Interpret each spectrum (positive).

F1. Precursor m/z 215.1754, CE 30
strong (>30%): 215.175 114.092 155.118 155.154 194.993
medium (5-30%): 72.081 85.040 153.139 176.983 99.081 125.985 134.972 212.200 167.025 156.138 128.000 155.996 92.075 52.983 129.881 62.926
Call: Ion C11H23N2O2+, likely [M+H]+ of C11H22N2O2; structure open. Estimated probability 0.95. RT 12.5 min.
Annotated peaks: 72.081: C4H10N+ (C7H13NO2 lost) | 85.040: C3H5N2O+ (C8H18O lost) | 99.081: C6H11O+ (C5H12N2O lost) | 114.092: C6H12NO+ (C5H11NO lost) | 153.139: C9H17N2+ (C2H6O2 lost) | 155.118: C8H15N2O+ (C3H8O lost) | 156.138: C9H18NO+ (C2H5NO lost) | 215.175: precursor
Ranked candidates for C11H22N2O2 [M+H]+: CC(=O)CC(C)NCCCCNC(C)=O (11%) | N-(4-acetamidobutyl)pentanamide, CCCCC(=O)NCCCCNC(C)=O (in silico) (6%) | other (83%)

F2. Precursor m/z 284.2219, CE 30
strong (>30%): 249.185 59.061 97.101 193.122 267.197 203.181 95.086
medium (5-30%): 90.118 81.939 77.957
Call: The ion is C16H30NO3+. Estimated probability 0.93. RT 12.8 min.
Annotated peaks: 95.086: C7H11+ (C9H19NO3 lost) | 97.101: C7H13+ (C9H17NO3 lost) | 203.181: C15H23+ (CH7NO3 lost) | 249.185: C16H25O2+ (H2O + NH3 lost) | 267.197: C16H27O3+ (NH3 lost)

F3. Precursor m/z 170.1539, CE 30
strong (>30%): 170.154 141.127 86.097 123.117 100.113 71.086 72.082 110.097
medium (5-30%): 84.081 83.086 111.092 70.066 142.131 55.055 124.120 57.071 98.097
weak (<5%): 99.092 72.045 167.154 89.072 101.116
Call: The ion is C10H20NO+. Estimated probability 0.97. RT 13.0 min.
Annotated peaks: 55.055: C4H7+ (C6H13NO lost) | 57.071: C4H9+ (C6H11NO lost) | 70.066: C4H8N+ (C6H12O lost) | 71.086: C5H11+ (C5H9NO lost) | 72.045: C3H6NO+ (C7H14 lost) | 72.082: C4H10N+ (C6H10O lost) | 83.086: C6H11+ (C4H9NO lost) | 84.081: C5H10N+ (C5H10O lost) | 86.097: C5H12N+ (C5H8O lost) | 98.097: C6H12N+ (C4H8O lost) | 100.113: C6H14N+ (C4H6O lost) | 110.097: C7H12N+ (C3H8O lost) | 123.117: C9H15+ (CH5NO lost) | 141.127: C9H17O+ (CH3N lost) | 170.154: precursor

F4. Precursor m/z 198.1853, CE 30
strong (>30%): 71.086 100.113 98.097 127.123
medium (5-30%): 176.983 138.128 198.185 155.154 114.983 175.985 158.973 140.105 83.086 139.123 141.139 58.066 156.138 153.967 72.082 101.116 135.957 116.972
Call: Ion C12H24NO+, likely [M+H]+ of C12H23NO; structure open. Estimated probability 0.93. RT 13.0 min.
Annotated peaks: 58.066: C3H8N+ (C9H16O lost) | 71.086: C5H11+ (C7H13NO lost) | 72.082: C4H10N+ (C8H14O lost) | 83.086: C6H11+ (C6H13NO lost) | 98.097: C6H12N+ (C6H12O lost) | 100.113: C6H14N+ (C6H10O lost) | 138.128: C9H16N+ (C3H8O lost) | 156.138: C9H18NO+ (C3H6 lost) | 198.185: precursor

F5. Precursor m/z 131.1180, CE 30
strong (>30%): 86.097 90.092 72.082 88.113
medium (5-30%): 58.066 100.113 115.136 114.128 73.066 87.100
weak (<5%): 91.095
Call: The ion is C6H15N2O+. Likely class: Organonitrogen compounds. Estimated probability 1.00. RT 13.1 min.
Annotated peaks: 58.066: C3H8N+ (C3H7NO lost) | 72.082: C4H10N+ (C2H5NO lost) | 73.066: C4H9O+ (C2H6N2 lost) | 86.097: C5H12N+ (CH3NO lost) | 88.113: C5H14N+ (HNCO lost) | 90.092: C4H12NO+ (C2H3N lost)

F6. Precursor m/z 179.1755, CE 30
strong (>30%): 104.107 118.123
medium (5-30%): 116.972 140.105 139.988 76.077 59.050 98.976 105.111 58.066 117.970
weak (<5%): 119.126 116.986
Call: The ion is C8H23N2O2+. Another ion of the same compound would help confirm this. Estimated probability 0.93. RT 13.5 min.
Annotated peaks: 58.066: C3H8N+ (C5H15NO2 lost) | 59.050: C3H7O+ (C5H16N2O lost) | 76.077: C3H10NO+ (C5H13NO lost) | 104.107: C5H14NO+ (C3H9NO lost) | 118.123: C6H16NO+ (C2H7NO lost)

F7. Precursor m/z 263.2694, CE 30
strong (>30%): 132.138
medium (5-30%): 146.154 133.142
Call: The ion is C14H35N2O2+. Likely class: Organonitrogen compounds. Another ion of the same compound would help confirm this. Estimated probability 0.92. RT 13.6 min.
Annotated peaks: 132.138: C7H18NO+ (C7H17NO lost) | 146.154: C8H20NO+ (C6H15NO lost)

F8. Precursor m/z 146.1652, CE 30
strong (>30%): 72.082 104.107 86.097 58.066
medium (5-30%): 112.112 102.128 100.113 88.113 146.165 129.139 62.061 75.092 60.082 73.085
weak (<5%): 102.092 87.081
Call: Ion C7H20N3+, likely [M+H]+ of C7H19N3; structure open. Estimated probability 0.97. RT 13.6 min.
Annotated peaks: 58.066: C3H8N+ (C4H12N2 lost) | 60.082: C3H10N+ (C4H10N2 lost) | 72.082: C4H10N+ (C3H10N2 lost) | 75.092: C3H11N2+ (C4H9N lost) | 86.097: C5H12N+ (C2H8N2 lost) | 88.113: C5H14N+ (C2H6N2 lost) | 100.113: C6H14N+ (CH6N2 lost) | 102.128: C6H16N+ (CH4N2 lost) | 129.139: C7H17N2+ (NH3 lost) | 146.165: precursor
Ranked candidates for C7H19N3 [M+H]+: spermidine, NCCCCNCCCN (49%) | other (51%)

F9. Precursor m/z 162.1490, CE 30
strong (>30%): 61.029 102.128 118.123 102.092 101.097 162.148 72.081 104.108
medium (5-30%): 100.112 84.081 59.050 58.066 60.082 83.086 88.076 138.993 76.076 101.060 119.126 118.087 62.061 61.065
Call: The ion is C8H20NO2+. Estimated probability 0.97. RT 13.6 min.
Annotated peaks: 59.050: C3H7O+ (C5H13NO lost) | 61.029: C2H5O2+ (C6H15N lost) | 61.065: C3H9O+ (C5H11NO lost) | 83.086: C6H11+ (C2H9NO2 lost) | 101.097: C6H13O+ (C2H7NO lost) | 162.148: precursor

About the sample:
Organism: Homo sapiens
Acquired on: Thermo Q Exactive Orbitrap
Material: cultured cells
Strain: mobilized peripheral blood CD34+ cells
Sample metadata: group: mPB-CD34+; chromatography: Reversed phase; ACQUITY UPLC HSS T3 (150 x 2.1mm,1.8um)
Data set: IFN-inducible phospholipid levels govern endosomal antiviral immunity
